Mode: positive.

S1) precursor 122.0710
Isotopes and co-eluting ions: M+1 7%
42.0338:59[C2H4N+ loss of C4H4N2] 54.0340:9[C3H4N+ loss of C3H4N2] 81.0445:63[C4H5N2+ loss of C2H3N] 122.0713:100[precursor]
Ion formula C6H8N3+; adduct and structure open. (p = 1.00). RT = 324 s CE 50.

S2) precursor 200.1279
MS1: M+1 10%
67.0543:9[C5H7+] 88.0755:5[C4H10NO+] 95.0492:13[C6H7O+] 113.0595:5[C6H9O2+ loss of C4H9NO] 182.1174:15[C10H16NO2+ loss of H2O] 200.1282:100[precursor]
Ion C10H18NO3+, likely [M+H]+ of C10H17NO3; structure open. (p = 0.89). RT = 318 s CE 50.

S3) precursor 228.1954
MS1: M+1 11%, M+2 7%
94.0406:53[C6H6O+•] 95.0858:100[C7H11+] 204.8490:48
Ion formula C13H26NO2+; adduct and structure open. (p = 0.99). RT = 317 s CE 50.

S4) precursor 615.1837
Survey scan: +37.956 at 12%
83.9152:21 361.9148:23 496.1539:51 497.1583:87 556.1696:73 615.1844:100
Unknown. RT = 319 s CE 50.

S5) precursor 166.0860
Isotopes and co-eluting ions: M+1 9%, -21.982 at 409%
43.9376:4 103.0544:6[C8H7+ loss of CH5NO2] 120.0807:100[C8H10N+ loss of CH2O2] 148.0197:4 149.9798:5
Ion C9H12NO2+, likely [M+H]+ of C9H11NO2; structure open. (p = 0.94). RT = 321 s CE 50.
Ranked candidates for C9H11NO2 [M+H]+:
Phenylalanine, NC(Cc1ccccc1)C(=O)O: 0.43
other: 0.57

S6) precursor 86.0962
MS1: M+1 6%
41.0385:17[C3H5+ loss of C2H7N] 42.0339:5[C2H4N+ loss of C3H8] 43.0542:11[C3H7+ loss of C2H5N] 44.0494:75[C2H6N+ loss of C3H6] 57.0572:7 58.0650:2 69.0698:37[C5H9+ loss of NH3] 86.0963:100[precursor]
Ion formula C5H12N+; adduct and structure open. Possibly formed in the source. (p = 1.00). RT = 319 s CE 50.

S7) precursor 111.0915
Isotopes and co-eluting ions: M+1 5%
59.0425:3 59.9454:3 70.0650:19[C4H8N+ loss of C2H3N] 111.0916:100[precursor]
Ion formula C6H11N2+; adduct and structure open. (p = 0.99). RT = 315 s CE 50.

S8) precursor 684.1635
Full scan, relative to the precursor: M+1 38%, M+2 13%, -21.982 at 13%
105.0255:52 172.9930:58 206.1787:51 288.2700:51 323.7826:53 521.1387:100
No annotation. RT = 323 s CE 50.

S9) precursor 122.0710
42.0338:44[C2H4N+ loss of C4H4N2] 54.0337:18[C3H4N+ loss of C3H4N2] 81.0446:63[C4H5N2+ loss of C2H3N] 82.0362:11 122.0712:100[precursor]
Ion formula C6H8N3+; adduct and structure open. (p = 1.00). RT = 319 s CE 50.

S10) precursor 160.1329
48.9365:18 55.0543:54[C4H7+] 60.0807:48[C3H10N+] 101.0599:77[C5H9O2+ loss of C3H9N] 160.1333:100[precursor]
Ion formula C8H18NO2+; adduct and structure open. (p = 1.00). RT = 317 s CE 50.

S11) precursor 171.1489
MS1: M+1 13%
46.0651:100[C2H8N+] 55.0542:35[C4H7+] 72.0444:86[C3H6NO+ loss of C6H13N] 83.0856:25[C6H11+ loss of C3H8N2O] 89.0709:45[C3H9N2O+ loss of C6H10] 171.1498:53[precursor]
C9H18N2O, seen as [M+H]+; assigned to 3-Cyclohexyl-1,1-dimethylurea, CN(C)C(=O)NC1CCCCC1. Likely class: Organic carbonic acids and derivatives. (p = 0.92). RT = 316 s CE 50.
Ranked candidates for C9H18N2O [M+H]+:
3-Cyclohexyl-1,1-dimethylurea, CN(C)C(=O)NC1CCCCC1: 0.92
other: 0.08

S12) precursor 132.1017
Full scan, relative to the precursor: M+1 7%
41.0385:1[C3H5+ loss of C3H9NO2] 43.0542:1[C3H7+ loss of C3H7NO2] 44.0494:8[C2H6N+ loss of C4H8O2] 69.0698:8[C5H9+ loss of CH5NO2] 86.0963:100[C5H12N+ loss of CH2O2] 132.1018:5[precursor]
Level 3: C6H13NO2 | [M+H]+ | Leucine or isomer | CC(C)CC(N)C(=O)O Ambiguous: Norleucine (CCCCC(N)C(=O)O) fits too. Compound class: Organic acids and derivatives > Carboxylic acids and derivatives. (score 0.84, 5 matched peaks). RT = 319 s CE 50.

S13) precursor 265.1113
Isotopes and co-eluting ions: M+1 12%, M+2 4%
81.0446:17[C4H5N2+] 113.0294:1 122.0712:100[C6H8N3+] 126.0373:2[C6H8NS+] 144.0477:24[C6H10NOS+]
C12H17N4OS, seen as [M]+. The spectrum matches Thiamine, Cc1ncc(C[n+]2csc(CCO)c2C)c(=N)[nH]1 (MSI level 2). Belongs to Organoheterocyclic compounds > Diazines. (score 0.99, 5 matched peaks). RT = 320 s CE 50.

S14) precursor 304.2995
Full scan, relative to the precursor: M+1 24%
58.0650:43[C3H8N+] 91.0541:100[C7H7+] 184.2335:2 209.0749:3 212.2373:23[C14H30N+ loss of C7H8] 242.7567:2 304.2997:77[precursor]
Ion formula C21H38N+; adduct and structure open. Likely class: Benzene and substituted derivatives. (p = 1.00). RT = 323 s CE 50.

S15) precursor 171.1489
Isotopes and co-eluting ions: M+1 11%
46.0651:100[C2H8N+] 55.0543:20[C4H7+] 72.0446:74[C3H6NO+ loss of C6H13N] 89.0708:31[C3H9N2O+ loss of C6H10] 157.9236:19 171.1494:53[precursor]
Ion C9H19N2O+, likely [M+H]+ of C9H18N2O; structure open. (p = 0.99). RT = 320 s CE 50.
Ranked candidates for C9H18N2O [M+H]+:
3-Cyclohexyl-1,1-dimethylurea, CN(C)C(=O)NC1CCCCC1: 0.31
other: 0.69

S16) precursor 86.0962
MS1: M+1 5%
41.0385:12[C3H5+ loss of C2H7N] 42.0338:2 43.0541:2 44.0494:54[C2H6N+ loss of C3H6] 56.0493:1 57.0572:8 58.0651:3[C3H8N+ loss of C2H4] 69.0698:48[C5H9+ loss of NH3] 86.0963:100[precursor]
Ion formula C5H12N+; adduct and structure open. Possibly formed in the source. (p = 1.00). RT = 324 s CE 50.

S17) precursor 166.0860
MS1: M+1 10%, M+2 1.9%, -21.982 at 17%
63.9220:3 103.0547:9[C8H7+ loss of CH5NO2] 120.0807:100[C8H10N+ loss of CH2O2] 121.0595:4
Ion C9H12NO2+, likely [M+H]+ of C9H11NO2; structure open. (p = 0.93). RT = 316 s CE 50.
Ranked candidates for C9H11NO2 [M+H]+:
Phenylalanine, NC(Cc1ccccc1)C(=O)O: 0.37
Atrolactamide, CC(O)(C(N)=O)c1ccccc1: 0.04
other: 0.59

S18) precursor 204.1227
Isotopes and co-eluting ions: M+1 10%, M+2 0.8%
57.0334:1 60.0807:13[C3H10N+] 85.0283:100[C4H5O2+] 144.1018:3 145.0495:6[C6H9O4+ loss of C3H9N] 204.1229:17[precursor]
Ion formula C9H18NO4+; adduct and structure open. Likely class: Carboxylic acids and derivatives. (p = 1.00). RT = 320 s CE 50.

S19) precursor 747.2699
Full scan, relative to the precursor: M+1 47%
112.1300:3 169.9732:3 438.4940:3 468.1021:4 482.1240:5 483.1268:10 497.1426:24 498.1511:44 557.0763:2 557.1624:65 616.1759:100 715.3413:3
Unknown. RT = 316 s CE 50.

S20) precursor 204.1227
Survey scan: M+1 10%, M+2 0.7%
57.0334:1 60.0807:14[C3H10N+] 85.0283:100[C4H5O2+] 144.1016:2 145.0494:7[C6H9O4+ loss of C3H9N] 204.1227:18[precursor]
Ion formula C9H18NO4+; adduct and structure open. Likely class: Carboxylic acids and derivatives. (p = 1.00). RT = 315 s CE 50.

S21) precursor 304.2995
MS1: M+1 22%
58.0650:39[C3H8N+] 91.0541:100[C7H7+] 94.0063:2 212.2371:27[C14H30N+ loss of C7H8] 297.2032:2 304.2997:86[precursor]
Ion formula C21H38N+; adduct and structure open. Likely class: Benzene and substituted derivatives. (p = 1.00). RT = 318 s CE 50.

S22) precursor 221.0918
94.9630:48 105.9540:50 132.0444:89[C8H6NO+ loss of C3H7NO2] 158.0602:100[C10H8NO+ loss of CH5NO2] 175.0860:94[C10H11N2O+ loss of CH2O2]
Ion C11H13N2O3+, likely [M+H]+ of C11H12N2O3; structure open. (p = 0.80). RT = 319 s CE 50.
Ranked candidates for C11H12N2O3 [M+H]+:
Oxindolylalanine, NC(CC1C(=O)Nc2ccccc21)C(=O)O: 0.44
2-hydroxy-tryptophan, NC(Cc1c(O)[nH]c2ccccc12)C(=O)O: 0.25
O=C1NCC(O)C2c3cc(O)ccc3NC12 (in silico): 0.03
other: 0.28

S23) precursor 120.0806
102.0914:24 103.0542:39[C8H7+ loss of NH3] 112.0044:13 120.0807:100[precursor]
Ion formula C8H10N+; adduct and structure open. (p = 1.00). RT = 315 s CE 50.

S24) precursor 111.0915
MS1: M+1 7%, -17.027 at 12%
67.0124:3 70.0651:17[C4H8N+ loss of C2H3N] 81.0459:3 83.0606:3[C4H7N2+ loss of C2H4] 111.0915:100[precursor]
Ion formula C6H11N2+; adduct and structure open. (p = 0.99). RT = 319 s CE 50.

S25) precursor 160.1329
55.0543:68[C4H7+] 59.0493:27[C3H7O+] 60.0807:40[C3H10N+] 83.0492:29[C5H7O+ loss of C3H11NO] 101.0596:31[C5H9O2+ loss of C3H9N] 136.0891:26 160.1337:100[precursor]
Ion formula C8H18NO2+; adduct and structure open. (p = 1.00). RT = 322 s CE 50.

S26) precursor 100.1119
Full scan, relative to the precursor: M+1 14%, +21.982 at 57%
55.0541:32[C4H7+ loss of C2H7N] 83.0856:40[C6H11+ loss of NH3] 100.1118:100[precursor]
Ion formula C6H14N+; adduct and structure open. (p = 1.00). RT = 317 s CE 50.

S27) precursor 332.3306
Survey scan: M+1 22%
58.0651:40[C3H8N+] 91.0541:100[C7H7+] 163.8128:1 240.2683:27[C16H34N+ loss of C7H8] 287.1099:1 332.3307:86[precursor]
Ion formula C23H42N+; adduct and structure open. Likely class: Benzene and substituted derivatives. (p = 1.00). RT = 317 s CE 50.

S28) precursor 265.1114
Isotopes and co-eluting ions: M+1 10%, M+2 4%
81.0447:17[C4H5N2+] 94.1106:2 103.0097:2 106.8986:2 122.0712:100[C6H8N3+] 144.0476:24[C6H10NOS+]
Ion formula C12H17N4OS+; adduct and structure open. Likely class: Diazines. (p = 1.00). RT = 316 s CE 50.

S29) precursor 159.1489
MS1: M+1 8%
72.0808:30[C4H10N+ loss of C4H9NO] 88.0756:22[C4H10NO+ loss of C4H9N] 115.1223:15[C6H15N2+ loss of C2H4O] 131.1179:24[C6H15N2O+ loss of C2H4] 159.1488:100[precursor]
Ion C8H19N2O+, likely [M+H]+ of C8H18N2O; structure open. (p = 0.91). RT = 324 s CE 50.
Ranked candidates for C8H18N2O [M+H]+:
2-(4-ethylpiperazin-1-yl)ethanol, CCN1CCN(CCO)CC1: 0.28
other: 0.72

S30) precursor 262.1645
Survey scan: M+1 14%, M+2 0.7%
57.0334:1 58.0651:1 59.0490:11[C3H7O+] 59.0729:1 60.0807:7[C3H10N+] 85.0283:100[C4H5O2+] 144.1019:3 145.0495:9[C6H9O4+] 185.0804:2 262.1646:20[precursor]
Fragments are those of a acylcarnitine. Mass fits CAR 5:0;O, C12H23NO5, as [M+H]+. Only the carbons, unsaturation and extra oxygens of the chain are known. RT = 315 s CE 50.

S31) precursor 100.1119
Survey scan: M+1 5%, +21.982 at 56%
55.0542:42[C4H7+ loss of C2H7N] 83.0854:26[C6H11+ loss of NH3] 100.1119:100[precursor]
Ion formula C6H14N+; adduct and structure open. (p = 1.00). RT = 322 s CE 50.

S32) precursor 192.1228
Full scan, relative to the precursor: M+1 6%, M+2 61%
45.0336:34[C2H5O+] 60.0808:37[C3H10N+] 169.2014:14 192.1230:100[precursor]
Ion formula C8H18NO4+; adduct and structure open. (p = 1.00). RT = 323 s CE 50.

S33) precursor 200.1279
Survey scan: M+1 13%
63.0354:4 67.0542:7[C5H7+] 88.0759:10[C4H10NO+] 95.0493:12[C6H7O+] 182.1178:11[C10H16NO2+ loss of H2O] 200.1281:100[precursor]
Ion formula C10H18NO3+; adduct and structure open. (p = 1.00). RT = 323 s CE 50.

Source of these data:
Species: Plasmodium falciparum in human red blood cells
Acquired on: Thermo Orbitrap Exploris 240
Health: infected
Dose: 41 µM
Time: 12 h
Strain: PfD7-GFP
Material: red blood cells
Run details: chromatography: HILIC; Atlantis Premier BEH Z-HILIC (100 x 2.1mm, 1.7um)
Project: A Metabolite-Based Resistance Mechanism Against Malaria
